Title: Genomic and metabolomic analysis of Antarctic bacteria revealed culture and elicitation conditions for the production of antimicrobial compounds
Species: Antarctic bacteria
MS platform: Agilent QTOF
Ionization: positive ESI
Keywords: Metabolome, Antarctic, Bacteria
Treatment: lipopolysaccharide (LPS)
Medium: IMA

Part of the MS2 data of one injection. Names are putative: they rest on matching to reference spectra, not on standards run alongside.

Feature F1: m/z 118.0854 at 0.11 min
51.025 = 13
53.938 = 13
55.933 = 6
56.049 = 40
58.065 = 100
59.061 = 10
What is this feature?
The ion is C5H12NO2+. (p = 0.98).
Peak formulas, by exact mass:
  56.049 C3H6N+
  58.065 C3H8N+

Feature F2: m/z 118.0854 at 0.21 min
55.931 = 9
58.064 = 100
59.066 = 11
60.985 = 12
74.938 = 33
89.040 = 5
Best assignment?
The ion is C5H12NO2+. Likely class: Carboxylic acids and derivatives. (p = 0.97).
Peak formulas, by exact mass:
  58.064 C3H8N+

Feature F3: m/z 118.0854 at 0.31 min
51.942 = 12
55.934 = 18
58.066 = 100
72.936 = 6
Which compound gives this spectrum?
The ion is C5H12NO2+. Likely class: Carboxylic acids and derivatives. (p = 0.97).
Peak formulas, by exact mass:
  58.066 C3H8N+

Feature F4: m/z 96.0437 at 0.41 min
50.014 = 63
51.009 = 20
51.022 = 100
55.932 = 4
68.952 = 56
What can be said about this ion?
C5H6NO+; most likely C5H5NO as [M+H]+. No structure assigned. (p = 0.96).
Possible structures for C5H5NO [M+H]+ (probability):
  2-Pyridone, O=c1cccc[nH]1 (30%)
  3-hydroxypyridine, Oc1cccnc1 (7%)
  4-imino-2-methylcyclobut-2-en-1-one, Cc1cc(=N)c1=O (5%)
  not listed (58%)
Peak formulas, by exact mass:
  51.022 C4H3+

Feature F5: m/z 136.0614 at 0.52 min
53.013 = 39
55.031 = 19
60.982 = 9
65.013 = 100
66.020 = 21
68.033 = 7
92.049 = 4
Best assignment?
The ion is C5H6N5+. (p = 1.00).
Peak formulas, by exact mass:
  53.013 C2HN2+
  65.013 C3HN2+

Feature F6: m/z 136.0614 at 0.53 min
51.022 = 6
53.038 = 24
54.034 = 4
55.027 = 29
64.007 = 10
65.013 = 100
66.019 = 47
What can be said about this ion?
The ion is C5H6N5+. (p = 0.99).
Peak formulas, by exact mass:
  65.013 C3HN2+

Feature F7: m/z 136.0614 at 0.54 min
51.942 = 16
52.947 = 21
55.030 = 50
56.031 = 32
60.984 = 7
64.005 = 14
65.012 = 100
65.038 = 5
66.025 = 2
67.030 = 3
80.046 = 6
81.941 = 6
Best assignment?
The ion is C5H6N5+. (p = 0.99).
Peak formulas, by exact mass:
  55.030 C2H3N2+
  65.012 C3HN2+

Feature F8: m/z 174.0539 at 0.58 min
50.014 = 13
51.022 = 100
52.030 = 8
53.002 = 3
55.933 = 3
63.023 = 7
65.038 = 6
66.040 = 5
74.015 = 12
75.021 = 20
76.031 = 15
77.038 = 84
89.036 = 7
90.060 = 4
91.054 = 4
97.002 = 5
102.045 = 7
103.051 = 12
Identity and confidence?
The ion is C10H8NO2+. (p = 0.98).
Peak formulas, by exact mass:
  51.022 C4H3+
  63.023 C5H3+
  65.038 C5H5+
  77.038 C6H5+
  91.054 C7H7+

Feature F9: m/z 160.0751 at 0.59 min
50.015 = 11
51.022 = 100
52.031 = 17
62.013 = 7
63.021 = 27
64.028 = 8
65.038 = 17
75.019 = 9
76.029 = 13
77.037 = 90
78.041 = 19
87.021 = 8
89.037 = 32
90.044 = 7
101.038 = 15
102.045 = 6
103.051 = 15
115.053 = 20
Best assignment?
The ion is C10H10NO+. (p = 1.00).
Peak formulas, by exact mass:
  51.022 C4H3+
  63.021 C5H3+
  65.038 C5H5+
  77.037 C6H5+
  89.037 C7H5+
  101.038 C8H5+
  115.053 C9H7+

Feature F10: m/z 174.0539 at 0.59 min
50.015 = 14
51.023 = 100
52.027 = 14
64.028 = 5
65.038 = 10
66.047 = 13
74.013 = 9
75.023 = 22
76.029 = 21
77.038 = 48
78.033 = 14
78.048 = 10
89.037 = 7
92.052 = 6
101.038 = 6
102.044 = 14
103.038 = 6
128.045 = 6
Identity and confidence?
The ion is C10H8NO2+. (p = 0.98).
Peak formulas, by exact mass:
  51.023 C4H3+
  65.038 C5H5+
  77.038 C6H5+
  78.033 C5H4N+
  89.037 C7H5+
  101.038 C8H5+

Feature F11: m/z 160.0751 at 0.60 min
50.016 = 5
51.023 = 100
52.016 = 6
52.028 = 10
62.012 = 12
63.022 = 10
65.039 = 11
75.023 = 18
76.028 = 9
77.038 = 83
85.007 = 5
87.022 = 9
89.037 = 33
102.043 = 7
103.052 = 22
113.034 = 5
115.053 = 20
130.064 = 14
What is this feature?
The ion is C10H10NO+. (p = 1.00).
Peak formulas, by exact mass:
  51.023 C4H3+
  52.016 C3H2N+
  63.022 C5H3+
  65.039 C5H5+
  77.038 C6H5+
  89.037 C7H5+
  115.053 C9H7+
  130.064 C9H8N+

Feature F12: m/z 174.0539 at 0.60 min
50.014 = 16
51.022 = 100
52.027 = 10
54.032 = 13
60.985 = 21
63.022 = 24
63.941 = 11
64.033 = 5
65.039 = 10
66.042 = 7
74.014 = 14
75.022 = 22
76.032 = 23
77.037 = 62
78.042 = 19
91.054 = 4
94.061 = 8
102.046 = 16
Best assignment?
The ion is C10H8NO2+. (p = 0.98).
Peak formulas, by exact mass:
  51.022 C4H3+
  63.022 C5H3+
  65.039 C5H5+
  77.037 C6H5+
  91.054 C7H7+

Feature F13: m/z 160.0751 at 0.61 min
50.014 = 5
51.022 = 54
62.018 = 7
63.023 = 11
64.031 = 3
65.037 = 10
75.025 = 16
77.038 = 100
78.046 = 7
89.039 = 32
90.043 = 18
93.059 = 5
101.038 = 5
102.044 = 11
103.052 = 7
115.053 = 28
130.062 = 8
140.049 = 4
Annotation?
The ion is C10H10NO+. (p = 1.00).
Peak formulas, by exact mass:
  51.022 C4H3+
  63.023 C5H3+
  77.038 C6H5+
  89.039 C7H5+
  101.038 C8H5+
  115.053 C9H7+

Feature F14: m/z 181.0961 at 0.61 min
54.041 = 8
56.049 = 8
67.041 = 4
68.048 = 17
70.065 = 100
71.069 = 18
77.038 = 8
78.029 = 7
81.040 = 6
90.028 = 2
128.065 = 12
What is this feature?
The ion is C9H13N2O2+. (p = 0.99).
Peak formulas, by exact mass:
  56.049 C3H6N+
  68.048 C4H6N+
  70.065 C4H8N+
  77.038 C6H5+

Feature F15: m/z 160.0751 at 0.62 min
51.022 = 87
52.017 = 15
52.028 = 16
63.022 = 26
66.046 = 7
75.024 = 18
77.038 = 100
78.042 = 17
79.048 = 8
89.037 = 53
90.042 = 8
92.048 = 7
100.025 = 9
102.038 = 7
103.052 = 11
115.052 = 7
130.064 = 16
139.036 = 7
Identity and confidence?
C10H10NO+; most likely C10H9NO as [M+H]+. No structure assigned. (p = 0.95).
Peak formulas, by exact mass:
  51.022 C4H3+
  52.017 C3H2N+
  63.022 C5H3+
  77.038 C6H5+
  89.037 C7H5+
  92.048 C6H6N+
  130.064 C9H8N+

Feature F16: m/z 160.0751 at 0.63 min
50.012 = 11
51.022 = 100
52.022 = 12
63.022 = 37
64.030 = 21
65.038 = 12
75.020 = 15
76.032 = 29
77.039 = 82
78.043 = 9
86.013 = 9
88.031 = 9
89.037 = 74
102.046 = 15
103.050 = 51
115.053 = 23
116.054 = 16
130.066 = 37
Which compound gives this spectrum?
C10H10NO+; most likely C10H9NO as [M+H]+. No structure assigned. (p = 0.95).
Peak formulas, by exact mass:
  51.022 C4H3+
  63.022 C5H3+
  65.038 C5H5+
  77.039 C6H5+
  89.037 C7H5+
  115.053 C9H7+
  130.066 C9H8N+

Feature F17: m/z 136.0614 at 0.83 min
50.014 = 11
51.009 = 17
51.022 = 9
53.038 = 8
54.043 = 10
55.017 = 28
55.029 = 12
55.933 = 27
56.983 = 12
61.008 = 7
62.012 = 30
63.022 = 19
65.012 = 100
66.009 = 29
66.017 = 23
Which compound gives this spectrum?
The ion is C5H6N5+. (p = 1.00).
Peak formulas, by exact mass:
  55.029 C2H3N2+
  65.012 C3HN2+

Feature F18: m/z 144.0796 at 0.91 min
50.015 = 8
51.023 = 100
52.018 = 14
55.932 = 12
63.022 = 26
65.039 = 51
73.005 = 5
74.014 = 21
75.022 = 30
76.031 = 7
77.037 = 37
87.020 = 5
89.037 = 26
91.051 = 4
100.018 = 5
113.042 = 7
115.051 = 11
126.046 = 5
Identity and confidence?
The ion is C10H10N+. Likely class: Quinolines and derivatives. (p = 1.00).
Peak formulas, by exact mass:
  51.023 C4H3+
  52.018 C3H2N+
  63.022 C5H3+
  65.039 C5H5+
  77.037 C6H5+
  89.037 C7H5+

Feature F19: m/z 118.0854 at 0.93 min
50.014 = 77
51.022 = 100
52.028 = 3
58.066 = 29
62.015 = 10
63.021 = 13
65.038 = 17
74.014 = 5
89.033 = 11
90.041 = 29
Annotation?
The ion is C5H12NO2+. (p = 0.96).
Peak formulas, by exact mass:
  51.022 C4H3+
  58.066 C3H8N+
  65.038 C5H5+

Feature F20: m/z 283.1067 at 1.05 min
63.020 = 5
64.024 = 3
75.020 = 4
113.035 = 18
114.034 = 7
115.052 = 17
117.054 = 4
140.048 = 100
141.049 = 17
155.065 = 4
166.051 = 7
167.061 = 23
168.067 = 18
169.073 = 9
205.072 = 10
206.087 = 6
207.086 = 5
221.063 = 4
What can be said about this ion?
C16H15N2O3+; most likely C16H14N2O3 as [M+H]+. No structure assigned. Likely class: Harmala alkaloids. (p = 0.94).
Possible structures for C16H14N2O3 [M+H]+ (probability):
  COC(=O)CCC(=O)c1nccc2c1[nH]c1ccccc12 (in silico) (6%)
  O=C(O)CCCC(=O)c1nccc2c1[nH]c1ccccc12 (in silico) (4%)
  not listed (90%)
Peak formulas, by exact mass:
  113.035 C4H5N2O2+
  115.052 C9H7+
  117.054 C5H9O3+
  140.048 C10H6N+
  166.051 C8H8NO3+
  167.061 C11H7N2+
  168.067 C8H10NO3+

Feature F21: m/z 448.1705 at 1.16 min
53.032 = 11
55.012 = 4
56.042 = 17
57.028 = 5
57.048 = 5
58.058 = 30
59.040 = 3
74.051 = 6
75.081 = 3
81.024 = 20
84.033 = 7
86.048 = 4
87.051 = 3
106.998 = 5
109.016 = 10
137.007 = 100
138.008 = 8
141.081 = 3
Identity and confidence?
No confident match or formula.

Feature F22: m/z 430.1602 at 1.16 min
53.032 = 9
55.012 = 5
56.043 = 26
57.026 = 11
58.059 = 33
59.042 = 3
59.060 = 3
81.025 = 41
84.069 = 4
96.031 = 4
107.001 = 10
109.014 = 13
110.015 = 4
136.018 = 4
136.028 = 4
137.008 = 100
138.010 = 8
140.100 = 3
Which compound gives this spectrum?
Not annotated.

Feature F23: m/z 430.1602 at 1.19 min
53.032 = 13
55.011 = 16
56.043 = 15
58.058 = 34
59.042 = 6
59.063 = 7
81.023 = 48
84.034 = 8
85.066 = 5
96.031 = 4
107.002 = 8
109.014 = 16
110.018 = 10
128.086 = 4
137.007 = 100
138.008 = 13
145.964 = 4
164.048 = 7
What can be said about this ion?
No confident match or formula.

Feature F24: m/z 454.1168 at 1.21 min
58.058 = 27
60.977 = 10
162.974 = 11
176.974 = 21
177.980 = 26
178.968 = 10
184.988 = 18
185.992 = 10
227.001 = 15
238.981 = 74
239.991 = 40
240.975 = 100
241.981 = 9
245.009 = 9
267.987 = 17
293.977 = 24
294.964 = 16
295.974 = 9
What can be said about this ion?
Unknown.

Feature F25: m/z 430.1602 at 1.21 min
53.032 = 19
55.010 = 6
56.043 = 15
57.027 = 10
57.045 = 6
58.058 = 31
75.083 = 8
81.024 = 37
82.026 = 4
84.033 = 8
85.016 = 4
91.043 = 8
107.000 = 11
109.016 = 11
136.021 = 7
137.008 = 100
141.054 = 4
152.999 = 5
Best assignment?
No annotation.

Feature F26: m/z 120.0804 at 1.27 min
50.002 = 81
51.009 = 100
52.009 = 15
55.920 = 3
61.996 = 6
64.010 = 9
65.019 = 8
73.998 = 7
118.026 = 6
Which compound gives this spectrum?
The ion is C8H10N+. (p = 0.99).
Peak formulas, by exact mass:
  50.002 C3N+

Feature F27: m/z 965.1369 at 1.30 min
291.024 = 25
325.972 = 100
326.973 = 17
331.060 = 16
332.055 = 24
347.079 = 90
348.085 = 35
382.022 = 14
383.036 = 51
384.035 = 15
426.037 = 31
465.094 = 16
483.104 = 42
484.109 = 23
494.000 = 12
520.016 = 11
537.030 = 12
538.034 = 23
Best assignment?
Unassigned.

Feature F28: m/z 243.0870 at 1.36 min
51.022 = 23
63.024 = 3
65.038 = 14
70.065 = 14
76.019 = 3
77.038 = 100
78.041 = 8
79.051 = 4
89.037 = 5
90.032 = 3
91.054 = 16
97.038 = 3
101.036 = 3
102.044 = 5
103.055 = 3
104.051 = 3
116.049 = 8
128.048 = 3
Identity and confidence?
Tentative: lumichrome (C12H10N4O2, [M+H]+), Cc1cc2nc3[nH]c(=O)[nH]c(=O)c3nc2cc1C, or a close isomer. (Organoheterocyclic compounds / Pteridines and derivatives).
Peak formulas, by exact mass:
  51.022 C4H3+
  65.038 C5H5+
  77.038 C6H5+
  89.037 C7H5+
  91.054 C7H7+
  103.055 C8H7+
  116.049 C8H6N+
  128.048 C9H6N+

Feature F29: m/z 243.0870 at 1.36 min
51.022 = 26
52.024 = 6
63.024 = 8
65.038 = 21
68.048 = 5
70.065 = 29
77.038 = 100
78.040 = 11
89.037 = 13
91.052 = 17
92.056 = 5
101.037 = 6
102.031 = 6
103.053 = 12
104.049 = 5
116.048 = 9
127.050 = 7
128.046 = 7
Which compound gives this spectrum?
[M+H]+ of C12H10N4O2. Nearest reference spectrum lumichrome, Cc1cc2nc3[nH]c(=O)[nH]c(=O)c3nc2cc1C; the fit is partial, so an isomer is as likely. (Organoheterocyclic compounds / Pteridines and derivatives).
Peak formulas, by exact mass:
  51.022 C4H3+
  65.038 C5H5+
  77.038 C6H5+
  89.037 C7H5+
  101.037 C8H5+
  103.053 C8H7+
  104.049 C7H6N+
  116.048 C8H6N+
  128.046 C4H6N3O2+
